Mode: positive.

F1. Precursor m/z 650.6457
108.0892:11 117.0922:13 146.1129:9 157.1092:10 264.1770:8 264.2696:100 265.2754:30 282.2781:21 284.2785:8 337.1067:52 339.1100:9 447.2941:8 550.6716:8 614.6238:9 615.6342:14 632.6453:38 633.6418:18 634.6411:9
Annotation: Fragments are those of a ceramide. Mass fits Cer 18:1;O2/24:0, C42H83NO3, as [M+H]+. Eluted at 493 s.
Assigned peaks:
  117.0922 C6H13O2+
  264.2696 C18H34N+
  282.2781 C18H36NO+
  614.6238 C42H80NO+ (2 H2O lost)

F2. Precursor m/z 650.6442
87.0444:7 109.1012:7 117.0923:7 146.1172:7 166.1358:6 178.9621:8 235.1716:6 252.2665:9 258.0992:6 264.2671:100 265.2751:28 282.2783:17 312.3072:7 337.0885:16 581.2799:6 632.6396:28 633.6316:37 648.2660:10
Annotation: ceramide; Cer 18:1;O2/24:0; C42H83NO3; [M+H]+. Eluted at 499 s.
Assigned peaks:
  87.0444 C4H7O2+
  109.1012 C8H13+
  117.0923 C6H13O2+
  146.1172 C7H16NO2+
  264.2671 C18H34N+
  282.2783 C18H36NO+
  632.6396 C42H82NO2+ (H2O lost)

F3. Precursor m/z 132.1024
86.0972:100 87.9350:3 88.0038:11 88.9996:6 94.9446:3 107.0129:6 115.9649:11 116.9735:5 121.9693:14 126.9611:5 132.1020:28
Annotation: Likely formula C6H13NO2 ([M+H]+, ion C6H14NO2+). Likely class: Carboxylic acids and derivatives. Eluted at 514 s.
Assigned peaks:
  86.0972 C5H12N+ (CH2O2 lost)
  132.1020 C6H14NO2+ (precursor)
Chance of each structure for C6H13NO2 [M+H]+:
  0.13 Leucine, CC(C)CC(N)C(=O)O
  0.06 Isoleucine, CCC(C)C(N)C(=O)O
  0.04 Norleucine, CCCCC(N)C(=O)O
  0.77 something else

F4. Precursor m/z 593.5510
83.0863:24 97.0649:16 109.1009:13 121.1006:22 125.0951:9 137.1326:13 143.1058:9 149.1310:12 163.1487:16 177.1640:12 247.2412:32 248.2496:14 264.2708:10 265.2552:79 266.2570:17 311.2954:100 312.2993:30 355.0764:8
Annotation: The ion is C38H73O4+. Likely class: Fatty Acyls. Eluted at 516 s.
Assigned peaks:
  83.0863 C6H11+
  97.0649 C6H9O+
  109.1009 C8H13+
  121.1006 C9H13+
  125.0951 C8H13O+
  137.1326 C10H17+
  143.1058 C8H15O2+
  163.1487 C12H19+
  177.1640 C13H21+
  247.2412 C18H31+
  311.2954 C20H39O2+

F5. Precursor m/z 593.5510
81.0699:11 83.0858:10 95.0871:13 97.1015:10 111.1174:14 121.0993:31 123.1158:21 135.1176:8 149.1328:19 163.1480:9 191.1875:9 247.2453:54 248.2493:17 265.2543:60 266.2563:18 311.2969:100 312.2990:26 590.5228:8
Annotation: The ion is C38H73O4+. Likely class: Fatty Acyls. Eluted at 517 s.
Assigned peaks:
  81.0699 C6H9+
  83.0858 C6H11+
  97.1015 C7H13+
  111.1174 C8H15+
  123.1158 C9H15+
  135.1176 C10H15+
  149.1328 C11H17+
  163.1480 C12H19+
  265.2543 C18H33O+
  311.2969 C20H39O2+

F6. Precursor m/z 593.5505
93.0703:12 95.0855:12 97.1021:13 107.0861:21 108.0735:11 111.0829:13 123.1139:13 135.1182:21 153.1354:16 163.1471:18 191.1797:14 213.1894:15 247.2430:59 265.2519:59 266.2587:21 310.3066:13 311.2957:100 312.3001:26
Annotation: The ion is C38H73O4+. Likely class: Fatty Acyls. Eluted at 518 s.
Assigned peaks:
  93.0703 C7H9+
  95.0855 C7H11+
  97.1021 C7H13+
  107.0861 C8H11+
  135.1182 C10H15+
  191.1797 C14H23+
  247.2430 C18H31+
  265.2519 C18H33O+
  311.2957 C20H39O2+

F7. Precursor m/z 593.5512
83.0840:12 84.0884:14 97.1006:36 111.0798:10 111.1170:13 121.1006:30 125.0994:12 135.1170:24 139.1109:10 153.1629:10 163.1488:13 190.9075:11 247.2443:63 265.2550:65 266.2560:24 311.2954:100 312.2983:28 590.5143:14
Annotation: The ion is C38H73O4+. Likely class: Fatty Acyls. Eluted at 519 s.
Assigned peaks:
  97.1006 C7H13+
  111.0798 C7H11O+
  111.1170 C8H15+
  121.1006 C9H13+
  135.1170 C10H15+
  139.1109 C9H15O+
  153.1629 C11H21+
  163.1488 C12H19+
  247.2443 C18H31+
  265.2550 C18H33O+
  311.2954 C20H39O2+

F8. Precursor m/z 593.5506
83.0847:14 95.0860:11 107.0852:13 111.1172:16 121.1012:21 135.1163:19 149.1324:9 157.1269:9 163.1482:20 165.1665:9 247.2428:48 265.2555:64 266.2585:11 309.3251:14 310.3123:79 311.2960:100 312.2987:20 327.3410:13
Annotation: The ion is C38H73O4+. Likely class: Fatty Acyls. Eluted at 536 s.
Assigned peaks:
  83.0847 C6H11+
  95.0860 C7H11+
  107.0852 C8H11+
  111.1172 C8H15+
  121.1012 C9H13+
  135.1163 C10H15+
  149.1324 C11H17+
  163.1482 C12H19+
  247.2428 C18H31+
  311.2960 C20H39O2+

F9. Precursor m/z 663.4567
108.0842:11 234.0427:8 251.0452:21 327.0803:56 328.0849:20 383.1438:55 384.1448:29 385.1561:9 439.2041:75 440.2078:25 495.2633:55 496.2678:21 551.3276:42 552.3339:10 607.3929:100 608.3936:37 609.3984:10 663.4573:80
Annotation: Tentative: Tris(2,4-di-tert-butylphenyl)phosphate (C42H63O4P, [M+H]+), CC(C)(C)c1ccc(OP(=O)(Oc2ccc(C(C)(C)C)cc2C(C)(C)C)Oc2ccc(C(C)(C)C)cc2C(C)(C)C)c(C(C)(C)C)c1, or a close isomer. (Organic phosphoric acids and derivatives). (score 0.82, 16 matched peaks). Eluted at 542 s.
Assigned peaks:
  383.1438 C22H24O4P+
  439.2041 C26H32O4P+
  495.2633 C30H40O4P+
  551.3276 C34H48O4P+
  607.3929 C38H56O4P+ (C4H8 lost)
  663.4573 C42H64O4P+ (precursor)

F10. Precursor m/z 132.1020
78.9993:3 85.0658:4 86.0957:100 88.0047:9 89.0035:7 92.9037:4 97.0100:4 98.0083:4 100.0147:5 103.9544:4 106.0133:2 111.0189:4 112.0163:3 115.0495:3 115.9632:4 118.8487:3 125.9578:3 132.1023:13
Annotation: Likely formula C6H13NO2 ([M+H]+, ion C6H14NO2+). Likely class: Carboxylic acids and derivatives. Eluted at 549 s.
Assigned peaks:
  86.0957 C5H12N+ (CH2O2 lost)
  132.1023 C6H14NO2+ (precursor)
Chance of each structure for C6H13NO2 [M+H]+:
  0.13 Leucine, CC(C)CC(N)C(=O)O
  0.06 Isoleucine, CCC(C)C(N)C(=O)O
  0.04 Norleucine, CCCCC(N)C(=O)O
  0.77 something else

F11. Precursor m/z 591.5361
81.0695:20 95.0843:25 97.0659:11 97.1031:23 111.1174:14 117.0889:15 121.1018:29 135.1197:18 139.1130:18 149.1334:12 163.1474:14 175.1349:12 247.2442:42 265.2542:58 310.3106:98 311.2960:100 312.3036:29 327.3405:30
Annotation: The ion is C38H71O4+. Eluted at 551 s.
Assigned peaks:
  81.0695 C6H9+
  97.0659 C6H9O+
  111.1174 C8H15+
  121.1018 C9H13+
  139.1130 C9H15O+
  149.1334 C11H17+
  163.1474 C12H19+
  247.2442 C18H31+
  265.2542 C18H33O+
  311.2960 C20H39O2+

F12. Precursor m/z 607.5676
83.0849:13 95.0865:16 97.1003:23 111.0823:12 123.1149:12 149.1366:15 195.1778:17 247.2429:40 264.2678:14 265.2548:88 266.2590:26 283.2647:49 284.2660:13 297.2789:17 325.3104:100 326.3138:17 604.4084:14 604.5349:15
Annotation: The ion is C39H75O4+. Eluted at 575 s.
Assigned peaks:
  83.0849 C6H11+
  95.0865 C7H11+
  97.1003 C7H13+
  247.2429 C18H31+
  265.2548 C18H33O+
  283.2647 C18H35O2+
  297.2789 C19H37O2+
  325.3104 C21H41O2+

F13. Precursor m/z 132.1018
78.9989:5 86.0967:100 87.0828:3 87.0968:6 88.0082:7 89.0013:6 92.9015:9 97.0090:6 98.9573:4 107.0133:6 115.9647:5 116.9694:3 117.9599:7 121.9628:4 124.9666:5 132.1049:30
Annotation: Likely formula C6H13NO2 ([M+H]+, ion C6H14NO2+). Likely class: Carboxylic acids and derivatives. Eluted at 580 s.
Assigned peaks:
  86.0967 C5H12N+ (CH2O2 lost)
Chance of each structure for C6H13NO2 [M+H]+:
  0.13 Leucine, CC(C)CC(N)C(=O)O
  0.06 Isoleucine, CCC(C)C(N)C(=O)O
  0.04 Norleucine, CCCCC(N)C(=O)O
  0.77 something else

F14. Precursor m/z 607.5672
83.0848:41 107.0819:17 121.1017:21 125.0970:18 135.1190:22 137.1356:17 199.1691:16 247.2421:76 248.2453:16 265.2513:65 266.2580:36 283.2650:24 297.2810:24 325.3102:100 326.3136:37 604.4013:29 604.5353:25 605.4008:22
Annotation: The ion is C39H75O4+. Eluted at 584 s.
Assigned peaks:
  83.0848 C6H11+
  121.1017 C9H13+
  125.0970 C8H13O+
  199.1691 C12H23O2+
  247.2421 C18H31+
  265.2513 C18H33O+
  283.2650 C18H35O2+
  297.2810 C19H37O2+
  325.3102 C21H41O2+

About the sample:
MS platform: maXis
Study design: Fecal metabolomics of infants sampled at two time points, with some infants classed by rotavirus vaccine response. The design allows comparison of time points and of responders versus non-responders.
Run type: blank
Project: CMI - UVA Fecal Metabolomics 10.11.2018
Keywords: CMI, GNPS, Fecal, Metabolomics
